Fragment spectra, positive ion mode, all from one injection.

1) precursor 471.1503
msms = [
    (85.0289,75,"C4H5O2+"),
    (97.0289,46,"C5H5O2+"),
    (137.0596,39),
    (177.0545,999,"C10H9O3+"),
    (231.0652,303,"C13H11O4+"),
    (291.0858,495,"C15H15O6+"),
    (309.0978,39)
]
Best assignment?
Composition C21H27O12+; not identified further. Eluted at 116 s.

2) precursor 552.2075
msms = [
    (85.0289,214,"C4H5O2+"),
    (97.0286,79,"C5H5O2+"),
    (105.0701,321,"C8H9+"),
    (127.0391,78,"C6H7O3+"),
    (141.0181,398,"C6H5O4+"),
    (145.0493,116,"C6H9O4+"),
    (159.0286,55,"C6H7O5+"),
    (214.1223,999,"C14H16NO+"),
    (376.1750,271,"C20H26NO6+")
]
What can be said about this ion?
C26H34NO12+; most likely C26H33NO12 as [M+H]+. No structure assigned. Likely class: Organooxygen compounds. Eluted at 214 s.

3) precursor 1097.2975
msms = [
    (85.0289,33),
    (137.0600,41,"C8H9O2+"),
    (177.0544,654,"C10H9O3+"),
    (231.0646,257,"C13H11O4+"),
    (291.0857,999,"C15H15O6+"),
    (303.0493,227,"C15H11O7+"),
    (309.0968,171,"C15H17O7+"),
    (471.1527,66,"C21H27O12+")
]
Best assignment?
Composition C48H57O29+; not identified further. Likely class: Flavonoids. Eluted at 221 s.

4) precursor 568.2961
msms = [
    (60.0078,42),
    (85.0289,236,"C4H5O2+"),
    (103.0393,236,"C4H7O3+"),
    (121.1021,47,"C9H13+"),
    (127.0390,468,"C6H7O3+"),
    (130.0320,48),
    (145.0496,388,"C6H9O4+"),
    (147.1164,46,"C11H15+"),
    (151.1116,71,"C10H15O+"),
    (163.0600,418,"C6H11O5+"),
    (167.1430,92,"C11H19O+"),
    (179.7857,56),
    (191.1432,83,"C13H19O+"),
    (205.0714,58,"C8H13O6+"),
    (209.1535,999,"C13H21O2+"),
    (307.1012,106,"C12H19O9+"),
    (308.9999,50)
]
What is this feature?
C25H46NO13+; most likely C25H42O13 as [M+NH4]+. No structure assigned. Eluted at 226 s.

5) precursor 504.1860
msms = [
    (145.0284,42,"C9H5O2+"),
    (175.0750,72,"C11H11O2+"),
    (177.0544,999,"C10H9O3+"),
    (218.0802,133),
    (342.1332,157,"C19H20NO5+")
]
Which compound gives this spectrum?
Composition C25H30NO10+; not identified further. Eluted at 227 s.

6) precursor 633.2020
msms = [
    (85.0288,55,"C4H5O2+"),
    (97.0285,31),
    (127.0390,36),
    (137.0597,55,"C8H9O2+"),
    (177.0544,899,"C10H9O3+"),
    (231.0647,364,"C13H11O4+"),
    (273.0757,32),
    (291.0859,999,"C15H15O6+"),
    (309.0969,123,"C15H17O7+")
]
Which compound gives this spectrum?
Tentative composition C27H37O17+. Likely class: Cinnamic acids and derivatives. Eluted at 229 s.

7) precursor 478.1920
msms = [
    (85.0289,606,"C4H5O2+"),
    (91.0394,57,"C3H7O3+"),
    (97.0287,159,"C5H5O2+"),
    (105.0700,63,"C8H9+"),
    (127.0391,393,"C6H7O3+"),
    (141.0181,719,"C6H5O4+"),
    (145.0495,999,"C6H9O4+"),
    (159.0288,205,"C6H7O5+"),
    (163.0599,358,"C6H11O5+"),
    (177.0390,38),
    (249.2096,35),
    (321.0783,39),
    (337.3401,54),
    (337.3799,46),
    (347.7059,33)
]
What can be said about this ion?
C20H32NO12+; most likely C20H28O12 as [M+NH4]+. No structure assigned. Eluted at 231 s.

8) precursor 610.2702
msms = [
    (85.0287,39),
    (97.0650,38),
    (99.0447,37),
    (107.0855,47,"C8H11+"),
    (121.0647,53,"C8H9O+"),
    (125.0599,260,"C7H9O2+"),
    (135.0799,35),
    (139.0751,71,"C8H11O2+"),
    (143.0702,401,"C7H11O3+"),
    (145.0495,43,"C6H9O4+"),
    (145.1005,74,"C11H13+"),
    (151.0748,101,"C9H11O2+"),
    (163.1116,608,"C11H15O+"),
    (173.0958,259,"C12H13O+"),
    (177.1274,31),
    (187.1108,158),
    (189.1273,49,"C13H17O+"),
    (191.1066,394,"C12H15O2+"),
    (194.0357,30),
    (205.1223,212,"C13H17O2+"),
    (209.1171,87,"C12H17O3+"),
    (215.1065,335,"C14H15O2+"),
    (233.1169,999,"C14H17O3+"),
    (251.1271,307,"C14H19O4+"),
    (269.1381,294,"C14H21O5+"),
    (357.6773,31),
    (578.0073,31)
]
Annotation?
C26H44NO15+; most likely C26H40O15 as [M+NH4]+. No structure assigned. Eluted at 247 s.

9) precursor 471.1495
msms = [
    (85.0289,53,"C4H5O2+"),
    (97.0287,58,"C5H5O2+"),
    (137.0595,43,"C8H9O2+"),
    (145.0282,31),
    (177.0544,999,"C10H9O3+"),
    (231.0648,312,"C13H11O4+"),
    (291.0858,472,"C15H15O6+")
]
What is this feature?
Composition C21H27O12+; not identified further. Eluted at 249 s.

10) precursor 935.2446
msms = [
    (92.9775,59),
    (98.0018,58),
    (177.0543,818,"C10H9O3+"),
    (182.0510,78),
    (231.0644,253,"C13H11O4+"),
    (253.7889,78),
    (291.0858,999,"C15H15O6+"),
    (303.0494,632,"C15H11O7+"),
    (307.9971,74),
    (309.0988,78,"C15H17O7+"),
    (471.1494,102,"C21H27O12+"),
    (583.6669,75),
    (662.6330,72),
    (912.0188,97)
]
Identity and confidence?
C42H47O24+; most likely C42H46O24 as [M+H]+. No structure assigned. Likely class: Flavonoids. Eluted at 249 s.

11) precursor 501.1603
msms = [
    (69.0341,38),
    (85.0288,98,"C4H5O2+"),
    (97.0287,117,"C5H5O2+"),
    (127.0389,72,"C6H7O3+"),
    (167.0337,34),
    (167.0701,40,"C9H11O3+"),
    (175.0387,72,"C10H7O3+"),
    (177.0544,693,"C10H9O3+"),
    (195.0649,53,"C10H11O4+"),
    (207.0649,999,"C11H11O4+"),
    (261.0753,235,"C14H13O5+"),
    (321.0964,454,"C16H17O7+"),
    (339.1067,50,"C16H19O8+")
]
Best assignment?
Composition C22H29O13+; not identified further. Eluted at 253 s.

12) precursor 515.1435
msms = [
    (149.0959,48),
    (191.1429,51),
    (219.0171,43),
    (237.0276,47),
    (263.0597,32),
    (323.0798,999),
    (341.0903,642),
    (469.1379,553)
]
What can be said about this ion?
No annotation. Eluted at 255 s.

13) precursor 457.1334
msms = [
    (69.0341,35),
    (85.0289,76,"C4H5O2+"),
    (97.0287,191,"C5H5O2+"),
    (115.0391,206,"C5H7O3+"),
    (163.0387,999,"C9H7O3+"),
    (213.0539,62,"C13H9O3+"),
    (217.0493,302,"C12H9O4+"),
    (231.0646,47,"C13H11O4+"),
    (241.0492,47,"C14H9O4+"),
    (259.0591,31),
    (277.0703,436,"C14H13O6+"),
    (295.0802,41,"C14H15O7+")
]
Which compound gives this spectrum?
Composition C20H25O12+; not identified further. Eluted at 256 s.

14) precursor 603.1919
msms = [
    (67.0205,40),
    (73.0290,66,"C3H5O2+"),
    (85.0289,55,"C4H5O2+"),
    (97.0287,69,"C5H5O2+"),
    (137.0595,71,"C8H9O2+"),
    (147.0443,245,"C9H7O2+"),
    (177.0544,999,"C10H9O3+"),
    (201.0541,51,"C12H9O3+"),
    (231.0644,329,"C13H11O4+"),
    (261.0749,164,"C14H13O5+"),
    (263.7624,38),
    (291.0859,715,"C15H15O6+"),
    (309.0964,117,"C15H17O7+"),
    (337.2988,82),
    (337.3350,53)
]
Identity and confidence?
Tentative composition C26H35O16+. Eluted at 259 s.

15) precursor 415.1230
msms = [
    (85.0288,88,"C4H5O2+"),
    (97.0288,130,"C5H5O2+"),
    (121.0284,999,"C7H5O2+"),
    (127.0387,35),
    (210.8012,37),
    (235.0593,419,"C12H11O5+"),
    (253.0698,57,"C12H13O6+"),
    (253.1405,500),
    (350.0703,35)
]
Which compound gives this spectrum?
Composition C18H23O11+; not identified further. Eluted at 265 s.

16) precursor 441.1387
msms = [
    (85.0288,64,"C4H5O2+"),
    (97.0287,69,"C5H5O2+"),
    (107.0494,32),
    (147.0438,999,"C9H7O2+"),
    (201.0543,281,"C12H9O3+"),
    (261.0753,410,"C14H13O5+"),
    (279.0858,35)
]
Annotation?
Tentative composition C20H25O11+. Eluted at 266 s.

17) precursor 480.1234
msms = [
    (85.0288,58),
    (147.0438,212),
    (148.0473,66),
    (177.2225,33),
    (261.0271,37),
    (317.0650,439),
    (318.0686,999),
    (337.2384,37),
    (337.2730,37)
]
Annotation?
Not annotated. Eluted at 266 s.

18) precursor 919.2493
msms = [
    (85.0290,32),
    (97.0287,46,"C5H5O2+"),
    (147.0438,863,"C9H7O2+"),
    (177.0546,33),
    (201.0540,255,"C12H9O3+"),
    (261.0752,999,"C14H13O5+"),
    (279.0857,183,"C14H15O6+"),
    (291.0862,30),
    (317.0280,38),
    (317.0652,800,"C16H13O7+"),
    (441.1382,49,"C20H25O11+")
]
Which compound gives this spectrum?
Composition C42H47O23+; not identified further. Likely class: Flavonoids. Eluted at 266 s.

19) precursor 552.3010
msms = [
    (85.0288,84,"C4H5O2+"),
    (85.0656,31),
    (99.0807,553,"C6H11O+"),
    (103.0392,90,"C4H7O3+"),
    (127.0389,155,"C6H7O3+"),
    (133.1011,238,"C10H13+"),
    (135.1163,54,"C10H15+"),
    (145.0494,210,"C6H9O4+"),
    (163.0599,271,"C6H11O5+"),
    (175.1476,55,"C13H19+"),
    (193.1584,999,"C13H21O+"),
    (271.0818,41,"C12H15O7+"),
    (289.0919,46,"C12H17O8+"),
    (307.1017,119,"C12H19O9+")
]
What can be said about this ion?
C25H46NO12+; most likely C25H42O12 as [M+NH4]+. No structure assigned. Eluted at 268 s.

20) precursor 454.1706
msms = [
    (59.0262,45),
    (103.0392,59,"C4H7O3+"),
    (107.0493,999,"C7H7O+"),
    (127.0384,51,"C6H7O3+"),
    (129.0186,95,"C5H5O4+"),
    (133.0648,243,"C9H9O+"),
    (147.0800,84,"C10H11O+"),
    (173.0597,118,"C11H9O2+"),
    (197.0611,56),
    (239.0712,80,"C15H11O3+"),
    (257.0811,524,"C15H13O4+"),
    (275.0905,233,"C15H15O5+"),
    (293.1009,243,"C15H17O6+"),
    (337.2964,69),
    (337.3317,115),
    (344.8456,56),
    (373.7126,50)
]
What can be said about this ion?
C21H28NO10+; most likely C21H24O10 as [M+NH4]+. No structure assigned. Eluted at 271 s.

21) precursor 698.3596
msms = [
    (81.9948,58),
    (85.0291,226,"C4H5O2+"),
    (99.0808,89,"C6H11O+"),
    (100.0052,72),
    (102.8534,62),
    (103.0398,233,"C4H7O3+"),
    (109.0284,75,"C6H5O2+"),
    (121.1019,99,"C9H13+"),
    (127.0388,492,"C6H7O3+"),
    (145.0496,475,"C6H9O4+"),
    (163.0594,405,"C6H11O5+"),
    (177.1635,999,"C13H21+"),
    (195.1746,265,"C13H23O+"),
    (213.1848,330,"C13H25O2+"),
    (253.0707,81,"C12H13O6+"),
    (271.0813,135,"C12H15O7+"),
    (307.1035,184,"C12H19O9+"),
    (420.9676,78)
]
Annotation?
C31H56NO16+; most likely C31H52O16 as [M+NH4]+. No structure assigned. Eluted at 274 s.

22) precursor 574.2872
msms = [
    (52.0077,51),
    (61.0391,42),
    (74.0171,49),
    (85.0289,542,"C4H5O2+"),
    (99.0442,70,"C5H7O2+"),
    (103.0393,624,"C4H7O3+"),
    (125.0958,54,"C8H13O+"),
    (127.0390,768,"C6H7O3+"),
    (145.0494,999,"C6H9O4+"),
    (163.0598,933,"C6H11O5+"),
    (177.0545,162,"C10H9O3+"),
    (187.0593,105,"C8H11O5+"),
    (205.0702,98,"C8H13O6+"),
    (271.0808,87,"C12H15O7+"),
    (275.3104,57),
    (289.0917,77,"C12H17O8+"),
    (307.1018,188,"C12H19O9+"),
    (445.2468,66)
]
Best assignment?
C27H44NO12+; most likely C27H40O12 as [M+NH4]+. No structure assigned. Eluted at 278 s.

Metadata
Species: Mesembryanthemum cordifolium
Acquired on: Orbitrap Fusion
This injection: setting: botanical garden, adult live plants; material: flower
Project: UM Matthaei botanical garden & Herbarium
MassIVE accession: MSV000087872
